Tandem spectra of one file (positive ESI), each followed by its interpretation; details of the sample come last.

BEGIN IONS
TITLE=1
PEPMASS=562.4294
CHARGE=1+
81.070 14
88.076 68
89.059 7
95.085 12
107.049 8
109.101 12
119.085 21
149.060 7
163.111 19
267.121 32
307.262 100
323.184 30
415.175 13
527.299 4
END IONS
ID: Ion formula C30H60NO8+; adduct and structure open. (p = 0.97). Retention 386 s.
Annotated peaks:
- 81.070 = C6H9+
- 95.085 = C7H11+
- 107.049 = C7H7O+
- 109.101 = C8H13+
- 119.085 = C9H11+
- 149.060 = C9H9O2+
- 163.111 = C11H15O+
- 267.121 = C14H19O5+
- 307.262 = C20H35O2+

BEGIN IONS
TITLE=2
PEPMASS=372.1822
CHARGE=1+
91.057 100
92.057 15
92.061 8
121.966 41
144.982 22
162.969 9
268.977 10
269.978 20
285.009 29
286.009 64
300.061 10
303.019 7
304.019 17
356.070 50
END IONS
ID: Unassigned. Retention 368 s.

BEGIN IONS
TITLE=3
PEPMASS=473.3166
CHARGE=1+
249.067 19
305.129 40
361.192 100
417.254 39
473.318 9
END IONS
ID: Ion C29H46O3P+, likely [M+H]+ of C29H45O3P; structure open. (p = 0.92). Retention 441 s.
Ranked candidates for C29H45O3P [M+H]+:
- 25% CC(C)(C)c1ccc(OP(C)(=O)Oc2ccc(C(C)(C)C)cc2C(C)(C)C)c(C(C)(C)C)c1
- 14% bis(2,4-ditert-butylphenyl) methyl phosphite, COP(Oc1ccc(C(C)(C)C)cc1C(C)(C)C)Oc1ccc(C(C)(C)C)cc1C(C)(C)C
- 11% Cc1cc(C(C)(C)C)c(OP(O)Oc2ccc(C(C)(C)C)cc2C(C)(C)C)c(C(C)(C)C)c1
- 50% other
Annotated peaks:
- 249.067 = C13H14O3P+
- 305.129 = C17H22O3P+
- 361.192 = C21H30O3P+
- 417.254 = C25H38O3P+ (C4H8 lost)
- 473.318 = C29H46O3P+ precursor

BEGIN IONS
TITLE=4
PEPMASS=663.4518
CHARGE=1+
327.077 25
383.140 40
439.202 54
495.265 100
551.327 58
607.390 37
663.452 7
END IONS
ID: Level 2: Tris(2,4-di-tert-butylphenyl)phosphate | C42H63O4P | [M+H]+ | CC(C)(C)c1ccc(OP(=O)(Oc2ccc(C(C)(C)C)cc2C(C)(C)C)Oc2ccc(C(C)(C)C)cc2C(C)(C)C)c(C(C)(C)C)c1. Retention 520 s.
Annotated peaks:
- 383.140 = C22H24O4P+
- 439.202 = C26H32O4P+
- 495.265 = C30H40O4P+
- 551.327 = C34H48O4P+
- 607.390 = C38H56O4P+ (C4H8 lost)
- 663.452 = C42H64O4P+ precursor

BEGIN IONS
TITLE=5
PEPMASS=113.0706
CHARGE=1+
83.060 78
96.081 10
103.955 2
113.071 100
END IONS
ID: Ion formula C5H9N2O+; adduct and structure open. (p = 1.00). Retention 414 s.
Ranked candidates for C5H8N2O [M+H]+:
- 12% 2H-pyrimidin-1-ylmethanol, OCN1C=CC=NC1
- 3% N#CCCN1COC1 (in silico)
- 85% other
Annotated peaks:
- 83.060 = C4H7N2+ (CH2O lost)
- 113.071 = C5H9N2O+ precursor

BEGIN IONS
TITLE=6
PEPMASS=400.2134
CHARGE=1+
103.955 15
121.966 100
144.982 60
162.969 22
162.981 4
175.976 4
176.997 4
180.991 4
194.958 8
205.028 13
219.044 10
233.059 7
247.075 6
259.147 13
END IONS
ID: Not annotated. Retention 402 s.

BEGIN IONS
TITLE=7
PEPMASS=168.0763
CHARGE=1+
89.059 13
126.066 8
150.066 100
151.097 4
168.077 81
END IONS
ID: Ion formula C7H10N3O2+; adduct and structure open. (p = 1.00). Retention 581 s.
Annotated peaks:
- 126.066 = C5H8N3O+ (C2H2O lost)
- 150.066 = C7H8N3O+ (H2O lost)
- 168.077 = C7H10N3O2+ precursor

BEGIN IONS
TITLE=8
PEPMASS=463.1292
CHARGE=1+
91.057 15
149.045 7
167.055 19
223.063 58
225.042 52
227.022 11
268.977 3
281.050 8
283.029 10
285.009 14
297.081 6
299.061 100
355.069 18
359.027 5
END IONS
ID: Ion formula C23H22F3N2O3S+; adduct and structure open. (p = 0.92). Retention 370 s.
Annotated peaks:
- 91.057 = C4H11S+
- 359.027 = C17H9F2N2O3S+

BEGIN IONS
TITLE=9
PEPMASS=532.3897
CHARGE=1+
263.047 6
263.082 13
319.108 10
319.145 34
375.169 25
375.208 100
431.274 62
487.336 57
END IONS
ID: No confident match or formula. Retention 449 s.

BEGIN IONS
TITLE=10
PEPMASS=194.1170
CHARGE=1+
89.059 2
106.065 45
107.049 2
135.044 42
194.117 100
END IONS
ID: Ion C11H16NO2+, likely [M+H]+ of C11H15NO2; structure open. (p = 0.92). Retention 414 s.
Ranked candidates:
- 31% 2-phenyl-2-(propylamino)acetic acid, CCCNC(C(=O)O)c1ccccc1 as [M+H]+
- 7% isoproterenol, CC(C)NCC(O)c1ccc(O)c(O)c1 as [M+H-H2O]+
- 62% other
Annotated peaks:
- 106.065 = C7H8N+ (C4H8O2 lost)
- 107.049 = C7H7O+ (C4H9NO lost)
- 135.044 = C8H7O2+ (C3H9N lost)
- 194.117 = C11H16NO2+ precursor

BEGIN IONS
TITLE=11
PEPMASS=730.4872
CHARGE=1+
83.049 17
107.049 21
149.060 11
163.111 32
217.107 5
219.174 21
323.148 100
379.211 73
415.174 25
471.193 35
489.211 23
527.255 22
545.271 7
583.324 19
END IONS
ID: Ion C42H68NO9+, likely [M+NH4]+ of C42H64O9; structure open. Class: Benzene and substituted derivatives. (p = 0.91). Retention 415 s.
Ranked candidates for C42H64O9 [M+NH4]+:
- 12% CCC(=O)OCC(CO)(COC(=O)CCc1cc(C(C)(C)C)c(O)c(C(C)(C)C)c1)COC(=O)CCc1cc(C(C)(C)C)c(O)c(C(C)(C)C)c1 (in silico)
- 8% CC(C)(C)c1cc(CCC(=O)OCC(CO)(COCC2CO2)COC(=O)CCc2cc(C(C)(C)C)c(O)c(C(C)(C)C)c2)cc(C(C)(C)C)c1O (in silico)
- 80% other
Annotated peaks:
- 83.049 = C5H7O+
- 107.049 = C7H7O+
- 149.060 = C9H9O2+
- 163.111 = C11H15O+
- 217.107 = C10H17O5+
- 219.174 = C15H23O+
- 323.148 = C17H23O6+
- 379.211 = C21H31O6+
- 415.174 = C23H27O7+
- 489.211 = C26H33O9+
- 545.271 = C30H41O9+

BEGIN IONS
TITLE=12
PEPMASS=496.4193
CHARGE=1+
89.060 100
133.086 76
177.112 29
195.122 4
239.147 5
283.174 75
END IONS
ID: Ion C26H58NO7+, likely [M+NH4]+ of C26H54O7; structure open. (p = 0.92). Retention 382 s.
Ranked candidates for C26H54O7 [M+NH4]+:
- 30% 3,6,9,12,15,18-Hexaoxadotriacontan-1-ol, CCCCCCCCCCCCCCOCCOCCOCCOCCOCCOCCO
- 7% CCCCCCCCCCCCC(C)OCCOCCOCCOCCOCCOCCO (in silico)
- 63% other
Annotated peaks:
- 195.122 = C8H19O5+
- 239.147 = C10H23O6+
- 283.174 = C12H27O7+

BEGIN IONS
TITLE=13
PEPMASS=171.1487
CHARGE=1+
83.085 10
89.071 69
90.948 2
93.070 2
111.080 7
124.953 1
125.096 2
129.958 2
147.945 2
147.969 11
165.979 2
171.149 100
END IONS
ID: Ion C9H19N2O+, likely [M+H]+ of C9H18N2O; structure open. (p = 0.91). Retention 445 s.
Annotated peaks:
- 83.085 = C6H11+ (C3H8N2O lost)
- 89.071 = C3H9N2O+ (C6H10 lost)
- 111.080 = C7H11O+ (C2H8N2 lost)
- 171.149 = C9H19N2O+ precursor

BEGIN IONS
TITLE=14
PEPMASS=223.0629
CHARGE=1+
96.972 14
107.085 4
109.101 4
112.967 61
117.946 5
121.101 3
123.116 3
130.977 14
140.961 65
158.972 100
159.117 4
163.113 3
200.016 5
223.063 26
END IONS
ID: No confident match or formula. Retention 372 s.

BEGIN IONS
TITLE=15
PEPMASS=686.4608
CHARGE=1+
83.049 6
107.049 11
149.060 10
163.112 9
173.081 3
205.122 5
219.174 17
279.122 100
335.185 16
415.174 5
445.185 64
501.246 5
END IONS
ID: Ion C40H64NO8+, likely [M+NH4]+ of C40H60O8; structure open. Class: Benzene and substituted derivatives. (p = 0.96). Retention 422 s.
Ranked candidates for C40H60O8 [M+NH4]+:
- 19% CC(C)(C)c1cc(CCC(=O)OCC2(COC(=O)CCc3cc(C(C)(C)C)c(O)c(C(C)(C)C)c3)COCOC2)cc(C(C)(C)C)c1O (in silico)
- 5% CC(COC=O)(COC(=O)CCc1cc(C(C)(C)C)c(O)c(C(C)(C)C)c1)COC(=O)CCc1cc(C(C)(C)C)c(O)c(C(C)(C)C)c1
- 76% other
Annotated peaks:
- 83.049 = C5H7O+
- 107.049 = C7H7O+
- 149.060 = C9H9O2+
- 163.112 = C11H15O+
- 205.122 = C13H17O2+
- 219.174 = C15H23O+
- 279.122 = C15H19O5+
- 335.185 = C19H27O5+
- 415.174 = C23H27O7+
- 445.185 = C24H29O8+
- 501.246 = C28H37O8+

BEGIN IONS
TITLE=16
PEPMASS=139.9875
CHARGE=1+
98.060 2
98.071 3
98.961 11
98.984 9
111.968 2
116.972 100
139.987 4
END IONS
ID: Not annotated. Retention 435 s.

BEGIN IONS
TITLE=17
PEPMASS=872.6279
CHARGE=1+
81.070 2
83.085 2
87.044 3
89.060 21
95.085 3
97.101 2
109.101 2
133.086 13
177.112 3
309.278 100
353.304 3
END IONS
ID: Ion C44H90NO15+, likely [M+NH4]+ of C44H86O15; structure open. (p = 0.93). Retention 398 s.
Ranked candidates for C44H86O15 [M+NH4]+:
- 20% CCCCCCCCC=CCCCCCCCC(=O)OCCOCCOCCOCCOCCOCCOCCOCCOCCOCCOCCOCCOCCO (in silico)
- 80% other
Annotated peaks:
- 89.060 = C4H9O2+
- 133.086 = C6H13O3+
- 309.278 = C20H37O2+

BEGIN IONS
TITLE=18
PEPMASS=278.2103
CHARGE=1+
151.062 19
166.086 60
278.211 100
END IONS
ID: [M+H]+ of C17H27NO2: 2-Ethylhexyl 4-(dimethylamino)benzoate, CCCCC(CC)COC(=O)c1ccc(N(C)C)cc1. (p = 0.93). Retention 379 s.
Ranked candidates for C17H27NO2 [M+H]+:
- 93% 2-Ethylhexyl 4-(dimethylamino)benzoate, CCCCC(CC)COC(=O)c1ccc(N(C)C)cc1
- 7% other
Annotated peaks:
- 151.062 = C8H9NO2+•
- 166.086 = C9H12NO2+ from *OC(=O)c1ccc(N(C)C)cc1
- 278.211 = C17H28NO2+ precursor

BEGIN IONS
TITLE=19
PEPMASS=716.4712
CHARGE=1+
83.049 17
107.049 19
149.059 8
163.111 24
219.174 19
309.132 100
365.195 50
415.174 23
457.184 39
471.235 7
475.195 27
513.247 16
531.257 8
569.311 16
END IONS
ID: Ion C41H66NO9+, likely [M+NH4]+ of C41H62O9; structure open. (p = 0.91). Retention 406 s.
Ranked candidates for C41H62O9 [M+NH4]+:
- 18% CC(=O)OCC(CO)(COC(=O)CCc1cc(C(C)(C)C)c(O)c(C(C)(C)C)c1)COC(=O)CCc1cc(C(C)(C)C)c(O)c(C(C)(C)C)c1 (in silico)
- 82% other
Annotated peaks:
- 83.049 = C5H7O+
- 107.049 = C7H7O+
- 149.059 = C9H9O2+
- 163.111 = C11H15O+
- 219.174 = C15H23O+
- 309.132 = C16H21O6+
- 365.195 = C20H29O6+
- 415.174 = C23H27O7+
- 471.235 = C27H35O7+
- 475.195 = C25H31O9+
- 531.257 = C29H39O9+

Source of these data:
Species: Homo sapiens
Acquired on: Q Exactive
Run details: clinical group: no disease reported; extract: methanol-water (1:1); material: tooth powder; method: C18 reverse phase, ESI positive, Q Exactive
Title: phase2 1000 teeth
Keywords: Teeth, Stains
